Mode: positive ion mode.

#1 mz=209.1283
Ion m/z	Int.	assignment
193.083	16
163.123	7	C10H15N2+ loss of CH2O2
135.090	4
126.129	8
124.110	6
120.078	10
109.074	14
105.070	17	C8H9+ loss of C3H8N2O2
103.054	9	C8H7+ loss of C3H10N2O2
80.049	4	C5H6N+ loss of C6H11NO2
69.071	17
68.049	34	C4H6N+ loss of C7H11NO2
42.033	6
41.038	100	C3H5+ loss of C8H12N2O2
Assignment: The ion is C11H17N2O2+. (p = 0.92). RT 4.1 min.

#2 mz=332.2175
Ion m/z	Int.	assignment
146.060	11	C9H8NO+ loss of C6H22N2O4
128.107	4	C7H14NO+
105.033	9	C7H5O+
87.100	5
87.056	29	C3H7N2O+
86.096	100	C5H12N+
69.044	7	C3H5N2+
60.044	31	C2H6NO+
45.032	9
44.049	32	C2H6N+
43.053	4
Assignment: Likely formula C15H29N3O5 ([M+H]+, ion C15H30N3O5+). (p = 0.97). RT 4.0 min.

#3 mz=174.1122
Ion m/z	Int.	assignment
130.066	5
115.138	8
87.952	12
86.096	26	C5H12N+ loss of C3H4O3
72.936	8
66.042	4
57.942	11
55.934	10
44.049	49	C2H6N+ loss of C6H10O3
43.053	100	C3H7+ loss of C5H9NO3
43.017	56	C2H3O+ loss of C6H13NO2
41.037	24
Assignment: N-acetyl-l-leucine, C8H15NO3, [M+H]+, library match (level 2). SMILES OC(=O)C(CC(C)C)N=C(C)O Isomers are not excluded. Belongs to Organic acids and derivatives > Carboxylic acids and derivatives. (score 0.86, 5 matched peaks). RT 4.1 min.

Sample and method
Organism: Aspergillus section Flavi
Acquired on: Agilent Quadrupole Time-of-Flight LC/MS
Medium: Czapek yeast agar (CYA)
Material: agar culture plugs
Extract: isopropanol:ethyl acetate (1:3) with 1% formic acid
Time: 7 days
Dataset: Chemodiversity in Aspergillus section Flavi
